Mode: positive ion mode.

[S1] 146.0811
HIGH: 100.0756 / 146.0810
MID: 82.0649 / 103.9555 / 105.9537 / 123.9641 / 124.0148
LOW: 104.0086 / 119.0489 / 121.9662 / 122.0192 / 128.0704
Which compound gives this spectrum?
C6H12NO3+; most likely C6H11NO3 as [M+H]+. No structure assigned. Likely class: Carboxylic acids and derivatives. tR 552 s.
Structure candidates for C6H11NO3 [M+H]+, most likely first: CN1CC(O)CC1C(=O)O (5%); O=C(O)C1CCC(O)CN1 (5%); O=C(O)C1CC(O)CCN1 (3%); none of these (87%)
Fragment ions: m/z 82.0649 C5H8N+; m/z 100.0756 C5H10NO+; m/z 128.0704 C6H10NO2+; m/z 146.0810 C6H12NO3+ precursor

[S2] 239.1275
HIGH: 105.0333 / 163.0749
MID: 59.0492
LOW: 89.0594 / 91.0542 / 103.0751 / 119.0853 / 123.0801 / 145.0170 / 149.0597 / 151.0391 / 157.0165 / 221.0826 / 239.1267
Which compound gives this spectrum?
C13H19O4+; most likely C13H18O4 as [M+H]+. No structure assigned. tR 557 s.
Structure candidates for C13H18O4 [M+H]+, most likely first: 2-[2-(2-methoxyethoxy)ethoxy]-1-phenylethanone, COCCOCCOCC(=O)c1ccccc1 (14%); 1-(2-hydroxypropoxy)propan-2-yl benzoate, CC(O)COCC(C)OC(=O)c1ccccc1 (9%); none of these (77%)
Fragment ions: m/z 59.0492 C3H7O+; m/z 89.0594 C4H9O2+; m/z 103.0751 C5H11O2+; m/z 105.0333 C7H5O+; m/z 119.0853 C9H11+; m/z 149.0597 C9H9O2+; m/z 151.0391 C8H7O3+; m/z 163.0749 C10H11O2+; m/z 239.1267 C13H19O4+ precursor

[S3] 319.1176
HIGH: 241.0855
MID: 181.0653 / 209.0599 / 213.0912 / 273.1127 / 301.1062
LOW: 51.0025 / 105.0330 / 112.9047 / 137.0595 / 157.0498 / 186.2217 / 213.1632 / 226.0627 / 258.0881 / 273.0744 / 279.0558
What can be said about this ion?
C17H19O6+; most likely C17H18O6 as [M+H]+. No structure assigned. tR 561 s.
Fragment ions: m/z 105.0330 C7H5O+; m/z 137.0595 C8H9O2+; m/z 157.0498 C7H9O4+; m/z 181.0653 C13H9O+; m/z 209.0599 C14H9O2+; m/z 213.0912 C14H13O2+; m/z 241.0855 C15H13O3+; m/z 273.0744 C15H13O5+; m/z 273.1127 C16H17O4+; m/z 301.1062 C17H17O5+

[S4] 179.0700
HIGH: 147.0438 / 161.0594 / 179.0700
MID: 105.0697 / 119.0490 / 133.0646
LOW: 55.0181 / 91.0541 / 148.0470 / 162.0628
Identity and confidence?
C10H10O3, seen as [M+H]+. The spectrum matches Coniferyl aldehyde, COc1cc(C=CC=O)ccc1O (MSI level 2). Belongs to Benzenoids > Phenols. tR 562 s.
Fragment ions: m/z 55.0181 C3H3O+; m/z 91.0541 C7H7+ benzyl/tropylium; m/z 105.0697 C8H9+; m/z 119.0490 C8H7O+; m/z 133.0646 C9H9O+; m/z 147.0438 C9H7O2+ coumaroyl acylium; m/z 161.0594 C10H9O2+; m/z 179.0700 C10H11O3+ precursor

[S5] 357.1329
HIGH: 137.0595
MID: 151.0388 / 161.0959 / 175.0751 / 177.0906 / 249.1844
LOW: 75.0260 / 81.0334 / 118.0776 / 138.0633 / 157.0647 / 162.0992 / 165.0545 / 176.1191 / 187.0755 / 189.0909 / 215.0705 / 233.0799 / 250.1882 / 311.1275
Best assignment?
Composition C20H21O6+; not identified further. tR 564 s.
Fragment ions: m/z 137.0595 C8H9O2+; m/z 151.0388 C8H7O3+; m/z 161.0959 C11H13O+; m/z 175.0751 C11H11O2+; m/z 177.0906 C11H13O2+; m/z 187.0755 C12H11O2+; m/z 189.0909 C12H13O2+; m/z 215.0705 C13H11O3+; m/z 233.0799 C13H13O4+

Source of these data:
Listed for the study as a whole: Bacteria, Fungi
Mass spectrometer: Q Exactive Plus
Study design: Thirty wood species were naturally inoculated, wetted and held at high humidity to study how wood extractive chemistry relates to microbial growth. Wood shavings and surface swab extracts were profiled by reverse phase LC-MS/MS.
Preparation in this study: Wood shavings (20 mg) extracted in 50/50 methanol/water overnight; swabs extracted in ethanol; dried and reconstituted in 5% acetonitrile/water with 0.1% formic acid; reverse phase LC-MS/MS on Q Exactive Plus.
Extract: 50% methanol soak
Method: reverse phase LC-MS/MS, Q Exactive Plus
Material: wood shavings extract
Dataset: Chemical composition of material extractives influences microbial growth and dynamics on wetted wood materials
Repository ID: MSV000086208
